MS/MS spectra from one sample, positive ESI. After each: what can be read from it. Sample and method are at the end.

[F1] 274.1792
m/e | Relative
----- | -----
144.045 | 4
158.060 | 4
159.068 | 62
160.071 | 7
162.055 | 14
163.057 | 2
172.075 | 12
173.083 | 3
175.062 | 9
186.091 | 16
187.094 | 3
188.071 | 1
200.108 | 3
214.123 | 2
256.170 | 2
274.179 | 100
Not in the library, but it fragments like 2-Nonylquinolin-4(1h)-One (CCCCCCCCCc1cc(=O)c2ccccc2[nH]1) offset by +1.9793 = +O -CH2. That gives C17H23NO2 ([M+H]+). The link is tentative. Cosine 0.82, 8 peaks. Elutes at 5.8 min.
Fragment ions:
- 158.060: C10H8NO+
- 159.068: C10H9NO+•
- 162.055: C9H8NO2+
- 172.075: C11H10NO+
- 175.062: C10H9NO2+•
- 186.091: C12H12NO+ loss of C5H12O
- 188.071: C11H10NO2+ loss of C6H14
- 214.123: C14H16NO+ loss of C3H8O
- 274.179: precursor

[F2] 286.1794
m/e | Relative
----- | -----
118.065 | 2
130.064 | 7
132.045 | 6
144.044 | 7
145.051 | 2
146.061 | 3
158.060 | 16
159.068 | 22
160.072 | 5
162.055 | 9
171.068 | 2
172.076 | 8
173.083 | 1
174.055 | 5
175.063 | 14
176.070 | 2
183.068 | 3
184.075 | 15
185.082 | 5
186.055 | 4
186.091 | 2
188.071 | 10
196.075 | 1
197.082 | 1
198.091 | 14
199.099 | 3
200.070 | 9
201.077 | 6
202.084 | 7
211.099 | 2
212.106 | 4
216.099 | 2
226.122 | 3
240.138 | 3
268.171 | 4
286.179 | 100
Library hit: CCCCCC=CCc1c(C)c(O)c2ccccc2[n+]1[O-]; C18H23NO2; [M+H]+. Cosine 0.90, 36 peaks. Elutes at 5.9 min.
Fragment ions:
- 118.065: C8H8N+
- 130.064: C9H8N+
- 132.045: C8H6NO+
- 144.044: C9H6NO+
- 146.061: C9H8NO+
- 158.060: C10H8NO+
- 159.068: C10H9NO+•
- 162.055: C9H8NO2+
- 172.076: C11H10NO+
- 174.055: C10H8NO2+
- 175.063: C10H9NO2+•
- 176.070: C10H10NO2+
- 183.068: C12H9NO+•
- 184.075: C12H10NO+
- 186.055: C11H8NO2+
- 186.091: C12H12NO+
- 188.071: C11H10NO2+ loss of C7H14
- 198.091: C13H12NO+ loss of C5H12O
- 199.099: C13H13NO+•
- 212.106: C14H14NO+ loss of C4H10O
- 226.122: C15H16NO+ loss of C3H8O
- 240.138: C16H18NO+ loss of C2H6O
- 286.179: precursor

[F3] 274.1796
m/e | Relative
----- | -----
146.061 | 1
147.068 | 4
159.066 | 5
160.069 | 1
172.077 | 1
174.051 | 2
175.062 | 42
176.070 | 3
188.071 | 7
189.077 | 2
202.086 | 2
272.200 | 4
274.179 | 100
Ion C17H24NO2+, likely [M+H]+ of C17H23NO2; structure open. Estimated probability 0.98. Elutes at 6.2 min.
Chance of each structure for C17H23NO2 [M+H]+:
- 1-hydroxy-2-octylquinolin-4-one, CCCCCCCCc1cc(=O)c2ccccc2n1O (0.11)
- 3-hydroxy-2-octyl-1H-quinolin-4-one, CCCCCCCCc1nc2ccccc2c(O)c1O (in silico) (0.11)
- 2-heptyl-1-methoxy-4(1H)-quinolinone, CCCCCCCc1cc(=O)c2ccccc2n1OC (0.07)
- CCCCCCCc1[nH]c2ccccc2c(=O)c1OC (in silico) (0.03)
- none of these (0.68)
Fragment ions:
- 159.066: C10H9NO+•
- 175.062: C10H9NO2+•
- 176.070: C10H10NO2+ loss of C7H14
- 188.071: C11H10NO2+ loss of C6H14
- 202.086: C12H12NO2+ loss of C5H12
- 274.179: precursor

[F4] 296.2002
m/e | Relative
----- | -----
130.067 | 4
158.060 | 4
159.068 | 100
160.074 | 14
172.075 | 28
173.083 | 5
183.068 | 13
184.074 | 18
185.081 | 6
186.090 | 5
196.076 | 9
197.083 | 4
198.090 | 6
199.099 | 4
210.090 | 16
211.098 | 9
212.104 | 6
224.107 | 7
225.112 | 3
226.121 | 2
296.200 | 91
The ion is C20H26NO+. Estimated probability 0.99. Elutes at 6.6 min.
Fragment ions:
- 159.068: C10H9NO+•
- 172.075: C11H10NO+
- 183.068: C12H9NO+•
- 196.076: C13H10NO+
- 198.090: C13H12NO+ loss of C7H14
- 210.090: C14H12NO+ loss of C6H14
- 224.107: C15H14NO+ loss of C5H12
- 296.200: precursor

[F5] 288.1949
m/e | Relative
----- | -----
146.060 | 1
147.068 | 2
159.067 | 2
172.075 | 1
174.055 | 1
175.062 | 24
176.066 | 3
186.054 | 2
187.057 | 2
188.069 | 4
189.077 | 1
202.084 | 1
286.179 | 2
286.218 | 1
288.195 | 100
The ion is C18H26NO2+. Class: Quinolines and derivatives. Estimated probability 1.00. Elutes at 6.7 min.
Fragment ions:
- 146.060: C9H8NO+
- 175.062: C10H9NO2+•
- 188.069: C11H10NO2+
- 288.195: precursor

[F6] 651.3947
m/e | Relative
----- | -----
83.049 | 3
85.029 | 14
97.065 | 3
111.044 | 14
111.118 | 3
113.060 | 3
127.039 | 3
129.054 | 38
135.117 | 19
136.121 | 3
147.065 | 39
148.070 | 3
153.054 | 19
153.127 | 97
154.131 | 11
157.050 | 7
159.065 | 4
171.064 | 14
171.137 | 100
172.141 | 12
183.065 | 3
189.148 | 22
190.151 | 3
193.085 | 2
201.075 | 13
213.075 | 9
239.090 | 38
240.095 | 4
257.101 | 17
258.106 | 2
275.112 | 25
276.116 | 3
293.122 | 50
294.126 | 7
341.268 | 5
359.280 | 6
Ion C32H59O13+, likely [M+H]+ of C32H58O13; structure open. Estimated probability 1.00. Elutes at 6.7 min.
Chance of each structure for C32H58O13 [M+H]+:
- Rha-Rha-C10-C10, CCCCCCCC(CC(=O)O)OC(=O)CC(CCCCCCC)OC1OC(C)C(O)C(O)C1OC1OC(C)C(O)C(O)C1O (0.49)
- CCCCCCCC(CC(=O)O)OC(=O)CC(CCCCCCC)OC1OC(C)C(O)C(OC2OC(C)C(O)C(O)C2O)C1O (0.08)
- none of these (0.43)
Fragment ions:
- 85.029: C4H5O2+
- 111.044: C6H7O2+
- 129.054: C6H9O3+
- 135.117: C10H15+
- 147.065: C6H11O4+
- 153.054: C8H9O3+
- 153.127: C10H17O+
- 157.050: C7H9O4+
- 171.064: C8H11O4+
- 171.137: C10H19O2+
- 189.148: C10H21O3+
- 201.075: C9H13O5+
- 213.075: C10H13O5+
- 239.090: C12H15O5+
- 257.101: C12H17O6+
- 275.112: C12H19O7+
- 293.122: C12H21O8+
- 341.268: C20H37O4+
- 359.280: C20H39O5+

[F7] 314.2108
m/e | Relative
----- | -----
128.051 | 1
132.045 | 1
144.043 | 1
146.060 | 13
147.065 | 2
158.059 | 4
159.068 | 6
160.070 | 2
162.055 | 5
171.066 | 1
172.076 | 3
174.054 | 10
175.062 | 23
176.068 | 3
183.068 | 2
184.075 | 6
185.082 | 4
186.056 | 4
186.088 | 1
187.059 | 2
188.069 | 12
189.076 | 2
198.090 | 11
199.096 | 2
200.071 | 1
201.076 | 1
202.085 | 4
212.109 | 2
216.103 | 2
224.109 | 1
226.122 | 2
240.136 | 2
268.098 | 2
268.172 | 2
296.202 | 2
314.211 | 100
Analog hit: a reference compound | CCCCCC=CCc1c(C)c(O)c2ccccc2[n+]1[O-] | [M+H]+ | delta +28.0313 | +C2H4. Formula C20H27NO2, [M+H]+. The link is tentative. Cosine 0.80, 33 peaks. Elutes at 6.9 min.
Fragment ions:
- 144.043: C9H6NO+
- 146.060: C9H8NO+
- 158.059: C10H8NO+
- 159.068: C10H9NO+•
- 162.055: C9H8NO2+
- 172.076: C11H10NO+
- 174.054: C10H8NO2+
- 175.062: C10H9NO2+•
- 184.075: C12H10NO+
- 185.082: C12H11NO+•
- 188.069: C11H10NO2+
- 198.090: C13H12NO+
- 202.085: C12H12NO2+
- 226.122: C15H16NO+ loss of C5H12O
- 314.211: precursor

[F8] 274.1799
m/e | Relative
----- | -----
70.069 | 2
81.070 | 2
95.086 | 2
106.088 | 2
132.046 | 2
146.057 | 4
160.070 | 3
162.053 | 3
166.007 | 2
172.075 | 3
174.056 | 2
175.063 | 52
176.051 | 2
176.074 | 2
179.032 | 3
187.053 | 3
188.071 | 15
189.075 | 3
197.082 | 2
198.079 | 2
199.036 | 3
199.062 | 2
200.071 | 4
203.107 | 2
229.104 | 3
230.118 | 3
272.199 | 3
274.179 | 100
Ion C17H24NO2+, likely [M+H]+ of C17H23NO2; structure open. Estimated probability 0.93. Elutes at 6.9 min.
Chance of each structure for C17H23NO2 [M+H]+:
- 3-hydroxy-2-octyl-1H-quinolin-4-one, CCCCCCCCc1nc2ccccc2c(O)c1O (in silico) (0.10)
- 2-n-octyl-4-hydroxyquinoline N-oxide, CCCCCCCCc1cc(O)c2ccccc2[n+]1[O-] (0.05)
- none of these (0.85)
Fragment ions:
- 81.070: C6H9+
- 95.086: C7H11+
- 172.075: C11H10NO+
- 175.063: C10H9NO2+•
- 188.071: C11H10NO2+ loss of C6H14
- 230.118: C14H16NO2+ loss of C3H8
- 274.179: precursor

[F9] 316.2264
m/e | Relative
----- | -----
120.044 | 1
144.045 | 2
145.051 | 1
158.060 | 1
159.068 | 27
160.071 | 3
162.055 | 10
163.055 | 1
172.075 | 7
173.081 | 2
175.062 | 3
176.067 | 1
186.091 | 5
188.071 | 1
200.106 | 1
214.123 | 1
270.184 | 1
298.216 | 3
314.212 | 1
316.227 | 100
Ion C20H30NO2+, likely [M+H]+ of C20H29NO2; structure open. Estimated probability 1.00. Elutes at 7.1 min.
Chance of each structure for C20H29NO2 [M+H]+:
- CCCCCCCCCCCc1cc(O)c2ccccc2[n+]1[O-] (in silico) (0.13)
- none of these (0.87)
Fragment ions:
- 144.045: C9H6NO+
- 159.068: C10H9NO+•
- 162.055: C9H8NO2+
- 172.075: C11H10NO+
- 186.091: C12H12NO+
- 298.216: C20H28NO+ loss of H2O
- 316.227: precursor

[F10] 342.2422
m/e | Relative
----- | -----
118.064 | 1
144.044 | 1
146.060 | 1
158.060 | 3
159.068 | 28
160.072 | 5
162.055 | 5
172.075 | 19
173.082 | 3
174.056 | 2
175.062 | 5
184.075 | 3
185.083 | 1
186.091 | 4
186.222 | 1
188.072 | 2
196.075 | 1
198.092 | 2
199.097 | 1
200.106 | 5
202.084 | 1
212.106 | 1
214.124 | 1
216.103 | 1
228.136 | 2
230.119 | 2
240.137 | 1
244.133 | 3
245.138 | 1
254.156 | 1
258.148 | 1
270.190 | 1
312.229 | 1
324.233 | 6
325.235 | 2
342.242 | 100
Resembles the [M+H]+ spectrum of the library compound (CCCCCC=CCc1c(C)c(O)c2ccccc2[n+]1[O-], m/z 286.1802); the precursor differs by +C4H8. Formula C22H31NO2, [M+H]+. The link is tentative. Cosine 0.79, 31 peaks. Elutes at 7.4 min.
Fragment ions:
- 118.064: C8H8N+
- 144.044: C9H6NO+
- 146.060: C9H8NO+
- 158.060: C10H8NO+
- 159.068: C10H9NO+•
- 162.055: C9H8NO2+
- 172.075: C11H10NO+
- 175.062: C10H9NO2+•
- 184.075: C12H10NO+
- 186.091: C12H12NO+
- 198.092: C13H12NO+
- 200.106: C13H14NO+
- 212.106: C14H14NO+
- 240.137: C16H18NO+
- 244.133: C15H18NO2+ loss of C7H14
- 258.148: C16H20NO2+ loss of C6H12
- 324.233: C22H30NO+ loss of H2O
- 342.242: precursor

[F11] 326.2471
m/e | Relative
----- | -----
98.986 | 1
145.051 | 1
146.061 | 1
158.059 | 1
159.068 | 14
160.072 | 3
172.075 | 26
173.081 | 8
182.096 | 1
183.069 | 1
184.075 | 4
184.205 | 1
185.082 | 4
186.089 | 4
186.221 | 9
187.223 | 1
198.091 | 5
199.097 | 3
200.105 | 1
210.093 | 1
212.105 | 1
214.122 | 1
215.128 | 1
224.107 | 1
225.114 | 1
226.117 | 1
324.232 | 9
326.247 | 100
Ion C22H32NO+, likely [M+H]+ of C22H31NO; structure open. Class: Quinolines and derivatives. Estimated probability 0.96. Elutes at 7.5 min.
Chance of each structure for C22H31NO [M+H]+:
- 2-[(E)-tridec-4-enyl]-1H-quinolin-4-one, CCCCCCCCC=CCCCc1cc(=O)c2ccccc2[nH]1 (0.30)
- none of these (0.70)
Fragment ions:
- 158.059: C10H8NO+
- 159.068: C10H9NO+•
- 172.075: C11H10NO+
- 184.075: C12H10NO+
- 198.091: C13H12NO+
- 326.247: precursor

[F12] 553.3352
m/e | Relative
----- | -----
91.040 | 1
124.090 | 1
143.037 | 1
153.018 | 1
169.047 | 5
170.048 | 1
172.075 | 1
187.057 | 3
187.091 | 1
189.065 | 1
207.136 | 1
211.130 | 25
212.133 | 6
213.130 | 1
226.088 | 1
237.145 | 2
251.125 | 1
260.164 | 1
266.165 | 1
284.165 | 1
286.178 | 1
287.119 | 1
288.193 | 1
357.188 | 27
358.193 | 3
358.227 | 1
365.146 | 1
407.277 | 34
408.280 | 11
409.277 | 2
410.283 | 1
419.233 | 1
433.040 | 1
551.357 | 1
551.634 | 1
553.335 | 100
Ion C28H50NaO9+, likely [M+Na]+ of C28H50O9; structure open. Estimated probability 0.97. Elutes at 7.7 min.
Chance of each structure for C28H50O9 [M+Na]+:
- CCCCCCC=CCC(CC(=O)OC(CCCCCCC)CC(=O)O)OC1OC(C)C(O)C(O)C1O (0.12)
- CCCCCCCC=CC(CC(=O)O)OC(=O)CC(CCCCCCC)OC1OC(C)C(O)C(O)C1O (in silico) (0.11)
- none of these (0.77)
Fragment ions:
- 169.047: C6H10NaO4+
- 187.057: C6H12NaO5+
- 211.130: C10H20NaO3+
- 237.145: C12H22NaO3+
- 409.277: C20H41O8+
- 553.335: precursor

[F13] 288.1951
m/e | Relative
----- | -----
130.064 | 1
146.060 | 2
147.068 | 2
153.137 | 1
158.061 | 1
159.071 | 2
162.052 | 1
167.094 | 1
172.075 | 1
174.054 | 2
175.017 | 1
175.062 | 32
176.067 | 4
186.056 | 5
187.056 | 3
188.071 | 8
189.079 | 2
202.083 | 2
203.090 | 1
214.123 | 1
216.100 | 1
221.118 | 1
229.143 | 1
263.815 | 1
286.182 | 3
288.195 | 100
The ion is C18H26NO2+. Class: Quinolines and derivatives. Estimated probability 1.00. Elutes at 8.0 min.
Fragment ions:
- 130.064: C9H8N+
- 146.060: C9H8NO+
- 174.054: C10H8NO2+
- 175.062: C10H9NO2+•
- 188.071: C11H10NO2+
- 288.195: precursor

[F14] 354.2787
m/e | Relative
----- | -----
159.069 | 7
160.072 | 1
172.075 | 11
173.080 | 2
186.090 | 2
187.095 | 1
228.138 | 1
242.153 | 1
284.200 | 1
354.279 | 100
Ion C24H36NO+, likely [M+H]+ of C24H35NO; structure open. Estimated probability 0.99. Elutes at 8.3 min.
Chance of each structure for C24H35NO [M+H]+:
- CCCCCCCCC=CCCCCCc1cc(=O)c2ccccc2[nH]1 (in silico) (0.12)
- none of these (0.88)
Fragment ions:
- 172.075: C11H10NO+
- 186.090: C12H12NO+
- 228.138: C15H18NO+
- 242.153: C16H20NO+
- 284.200: C19H26NO+ loss of C5H10
- 354.279: precursor

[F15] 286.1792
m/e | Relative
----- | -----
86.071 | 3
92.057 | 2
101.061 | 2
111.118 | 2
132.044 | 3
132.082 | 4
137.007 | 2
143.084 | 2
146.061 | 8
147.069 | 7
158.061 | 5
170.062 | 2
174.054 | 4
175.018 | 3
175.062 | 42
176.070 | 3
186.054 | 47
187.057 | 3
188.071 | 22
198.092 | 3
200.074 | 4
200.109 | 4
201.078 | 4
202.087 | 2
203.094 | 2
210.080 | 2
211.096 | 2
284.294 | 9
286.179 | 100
Ion C18H24NO2+, likely [M+H]+ of C18H23NO2; structure open. Estimated probability 0.94. Elutes at 9.2 min.
Chance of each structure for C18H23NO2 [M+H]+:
- 1-hydroxy-2-(non-1-en-1-yl)quinolin-4-one, CCCCCCCC=Cc1cc(=O)c2ccccc2n1O (0.30)
- CCCCCCCC=Cc1[nH]c2ccccc2c(=O)c1O (in silico) (0.12)
- none of these (0.58)
Fragment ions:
- 132.044: C8H6NO+
- 174.054: C10H8NO2+
- 175.062: C10H9NO2+•
- 176.070: C10H10NO2+
- 186.054: C11H8NO2+
- 188.071: C11H10NO2+ loss of C7H14
- 198.092: C13H12NO+ loss of C5H12O
- 286.179: precursor

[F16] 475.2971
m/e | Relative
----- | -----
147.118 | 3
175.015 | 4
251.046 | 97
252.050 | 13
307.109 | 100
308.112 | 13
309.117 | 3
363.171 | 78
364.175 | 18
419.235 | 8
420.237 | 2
Ion C28H44O4P+, likely [M+H]+ of C28H43O4P; structure open. Estimated probability 0.90. Elutes at 10.3 min.
Chance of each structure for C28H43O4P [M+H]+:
- bis(2,4-ditert-butylphenyl) hydrogen phosphate, CC(C)(C)c1ccc(OP(=O)(O)Oc2ccc(C(C)(C)C)cc2C(C)(C)C)c(C(C)(C)C)c1 (0.30)
- bis(2,6-ditert-butylphenyl) hydrogen phosphate, CC(C)(C)c1cccc(C(C)(C)C)c1OP(=O)(O)Oc1c(C(C)(C)C)cccc1C(C)(C)C (0.07)
- CC(C)(C)CC(C)(C)c1ccc(OP(=O)(O)Oc2ccc(C(C)(C)CC(C)(C)C)cc2)cc1 (0.04)
- bis(3,5-ditert-butylphenyl) hydrogen phosphate, CC(C)(C)c1cc(OP(=O)(O)Oc2cc(C(C)(C)C)cc(C(C)(C)C)c2)cc(C(C)(C)C)c1 (0.03)
- none of these (0.56)
Fragment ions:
- 175.015: C6H8O4P+
- 251.046: C12H12O4P+
- 307.109: C16H20O4P+
- 363.171: C20H28O4P+
- 419.235: C24H36O4P+ loss of C4H8

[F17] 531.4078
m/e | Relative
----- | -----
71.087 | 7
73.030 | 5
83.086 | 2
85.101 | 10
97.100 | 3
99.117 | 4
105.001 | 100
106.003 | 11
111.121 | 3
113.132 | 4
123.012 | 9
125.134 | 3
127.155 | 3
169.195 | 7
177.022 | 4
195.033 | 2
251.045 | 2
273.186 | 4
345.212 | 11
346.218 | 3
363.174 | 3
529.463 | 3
Ion C30H59O5S+, likely [M+H]+ of C30H58O5S; structure open. Estimated probability 0.96. Elutes at 10.7 min.
Chance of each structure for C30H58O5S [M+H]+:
- Didodecyl 3,3'-sulphinylbispropionate, CCCCCCCCCCCCOC(=O)CC[S+]([O-])CCC(=O)OCCCCCCCCCCCC (0.44)
- CCCCCCCCCCCCOC(=O)CCSCCC(=O)OCCCCCCC(O)CCCCC (0.04)
- CCCCCCCCCCCCOC(=O)CCSCC(O)C(=O)OCCCCCCCCCCCC (0.03)
- CCCCCCCCCCCCOC(=O)CCSCCC(=O)OCCCCCCCCCCCCO (in silico) (0.03)
- none of these (0.46)
Fragment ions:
- 85.101: C6H13+
- 105.001: C3H5O2S+
- 113.132: C8H17+
- 169.195: C12H25+
- 177.022: C6H9O4S+
- 273.186: C15H29O2S+

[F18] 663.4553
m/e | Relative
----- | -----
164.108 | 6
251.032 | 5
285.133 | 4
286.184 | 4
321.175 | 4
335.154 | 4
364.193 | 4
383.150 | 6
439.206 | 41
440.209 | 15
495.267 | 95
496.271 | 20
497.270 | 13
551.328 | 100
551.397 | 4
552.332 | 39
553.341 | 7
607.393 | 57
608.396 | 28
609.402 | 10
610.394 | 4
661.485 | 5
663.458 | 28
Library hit: Tris(2,4-di-tert-butylphenyl)phosphate; C42H63O4P; [M+H]+; CC(C)(C)c1ccc(OP(=O)(Oc2ccc(C(C)(C)C)cc2C(C)(C)C)Oc2ccc(C(C)(C)C)cc2C(C)(C)C)c(C(C)(C)C)c1. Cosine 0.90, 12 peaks. Elutes at 12.0 min.
Fragment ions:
- 495.267: C30H40O4P+
- 551.328: C34H48O4P+
- 607.393: C38H56O4P+ loss of C4H8
- 663.458: precursor

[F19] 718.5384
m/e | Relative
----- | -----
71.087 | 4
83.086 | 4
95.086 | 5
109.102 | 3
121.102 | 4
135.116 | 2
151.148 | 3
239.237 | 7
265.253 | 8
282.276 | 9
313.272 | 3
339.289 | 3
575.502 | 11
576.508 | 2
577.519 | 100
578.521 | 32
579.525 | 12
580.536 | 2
Lipid: PE 34:1 (C39H76NO8P, [M+H]+). Only the total of carbons and double bonds is known. Elutes at 12.9 min.
Fragment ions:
- 83.086: C6H11+
- 95.086: C7H11+
- 239.237: C16H31O+
- 265.253: C18H33O+
- 575.502: C37H67O4+
- 577.519: C37H69O4+

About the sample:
Organism or sample type: Pseudomonas aeruginosa
Mass spectrometer: impact
Study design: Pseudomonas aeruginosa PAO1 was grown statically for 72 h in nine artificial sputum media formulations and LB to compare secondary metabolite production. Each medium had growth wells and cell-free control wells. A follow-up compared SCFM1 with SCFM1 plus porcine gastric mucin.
Run details: strain: PAO1; medium: LB; setting: static 24-well plate, 37 C; time: 72 h
Study: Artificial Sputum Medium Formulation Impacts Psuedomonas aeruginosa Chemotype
Tags: artificial sputum medium, ASM, Biofilm
Repository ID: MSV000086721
